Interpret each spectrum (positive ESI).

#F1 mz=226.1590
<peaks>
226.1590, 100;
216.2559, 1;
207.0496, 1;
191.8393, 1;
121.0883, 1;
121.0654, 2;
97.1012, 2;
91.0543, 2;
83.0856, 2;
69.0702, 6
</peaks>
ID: The ion is C16H20N+. (p = 0.97). Retention time: 2.6 min.
Assigned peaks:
  69.0702 C5H9+
  83.0856 C6H11+
  91.0543 C7H7+
  97.1012 C7H13+
  121.0883 C8H11N+•
  226.1590 C16H20N+ precursor

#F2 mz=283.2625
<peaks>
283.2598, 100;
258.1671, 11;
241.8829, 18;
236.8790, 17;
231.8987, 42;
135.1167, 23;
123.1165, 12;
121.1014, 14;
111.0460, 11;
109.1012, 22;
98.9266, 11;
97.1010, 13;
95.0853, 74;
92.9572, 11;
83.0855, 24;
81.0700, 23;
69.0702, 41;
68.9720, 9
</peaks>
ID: The ion is C18H35O2+. (p = 1.00). Retention time: 2.7 min.
Assigned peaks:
  69.0702 C5H9+
  81.0700 C6H9+
  83.0855 C6H11+
  95.0853 C7H11+
  97.1010 C7H13+
  109.1012 C8H13+
  121.1014 C9H13+
  123.1165 C9H15+
  135.1167 C10H15+
  283.2598 C18H35O2+ precursor

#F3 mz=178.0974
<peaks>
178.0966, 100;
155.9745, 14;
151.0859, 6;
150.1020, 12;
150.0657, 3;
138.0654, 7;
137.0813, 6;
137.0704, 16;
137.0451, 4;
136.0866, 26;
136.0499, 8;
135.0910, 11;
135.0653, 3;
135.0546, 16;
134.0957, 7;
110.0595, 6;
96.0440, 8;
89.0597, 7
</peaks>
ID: The ion is C9H12N3O+. (p = 0.97). Retention time: 5.7 min.
Assigned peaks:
  96.0440 C5H6NO+ (C4H6N2 lost)
  110.0595 C6H8NO+ (C3H4N2 lost)
  135.0546 C7H7N2O+ (C2H5N lost)
  135.0910 C8H11N2+ (HNCO lost)
  136.0499 C6H6N3O+ (C3H6 lost)
  136.0866 C7H10N3+ (C2H2O lost)
  137.0704 C7H9N2O+ (C2H3N lost)
  138.0654 C6H8N3O+ (C3H4 lost)
  150.0657 C7H8N3O+ (C2H4 lost)
  150.1020 C8H12N3+ (CO lost)
  151.0859 C8H11N2O+ (HCN lost)
  178.0966 C9H12N3O+ precursor

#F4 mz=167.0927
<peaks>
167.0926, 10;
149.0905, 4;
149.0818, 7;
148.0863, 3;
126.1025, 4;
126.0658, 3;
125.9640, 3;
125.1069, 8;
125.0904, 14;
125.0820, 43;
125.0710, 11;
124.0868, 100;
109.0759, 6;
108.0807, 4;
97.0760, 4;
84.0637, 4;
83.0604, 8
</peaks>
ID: The ion is C7H11N4O+. (p = 0.99). Retention time: 5.8 min.
Assigned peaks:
  83.0604 C4H7N2+ (C3H4N2O lost)
  109.0759 C6H9N2+ (CH2N2O lost)
  124.0868 C6H10N3+ (HNCO lost)
  125.0710 C6H9N2O+ (CH2N2 lost)
  125.0820 C5H9N4+ (C2H2O lost)
  149.0818 C7H9N4+ (H2O lost)
  167.0926 C7H11N4O+ precursor

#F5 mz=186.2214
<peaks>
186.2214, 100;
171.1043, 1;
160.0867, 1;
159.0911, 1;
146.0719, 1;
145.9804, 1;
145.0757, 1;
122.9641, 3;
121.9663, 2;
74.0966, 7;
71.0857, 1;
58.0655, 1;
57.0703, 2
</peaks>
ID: The ion is C12H28N+. (p = 1.00). Retention time: 5.9 min.
Assigned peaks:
  57.0703 C4H9+
  58.0655 C3H8N+
  71.0857 C5H11+
  74.0966 C4H12N+
  186.2214 C12H28N+ precursor

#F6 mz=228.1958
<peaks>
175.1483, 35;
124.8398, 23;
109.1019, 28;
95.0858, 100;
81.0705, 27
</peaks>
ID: The ion is C13H26NO2+. (p = 1.00). Retention time: 10.3 min.
Assigned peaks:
  81.0705 C6H9+
  95.0858 C7H11+
  109.1019 C8H13+
  175.1483 C13H19+ (2 H2O + NH3 lost)

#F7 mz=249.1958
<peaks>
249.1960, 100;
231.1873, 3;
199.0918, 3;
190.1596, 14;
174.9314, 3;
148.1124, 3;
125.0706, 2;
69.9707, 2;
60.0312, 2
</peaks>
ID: The ion is C15H25N2O+. (p = 0.99). Retention time: 10.7 min.
Assigned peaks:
  125.0706 C6H9N2O+
  148.1124 C10H14N+
  190.1596 C13H20N+ (C2H5NO lost)
  249.1960 C15H25N2O+ precursor
Ranked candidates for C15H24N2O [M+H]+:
  CC(=O)NCCCCCNCCc1ccccc1 0.22
  CC(=O)NC1(C)C2CCC3(C)N=C(C)C1CC3C2 0.12
  Matrine, O=C1CCCC2C3CCCN4CCCC(CN12)C34 0.04
  none of these 0.62

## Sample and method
Acquired on: Q Exactive
Study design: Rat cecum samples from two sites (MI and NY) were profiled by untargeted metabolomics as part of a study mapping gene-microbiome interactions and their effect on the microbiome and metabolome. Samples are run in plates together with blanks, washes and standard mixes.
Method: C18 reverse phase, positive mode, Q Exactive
Run type: blank
Study: CMI - SEED - Cecum Metabolomics
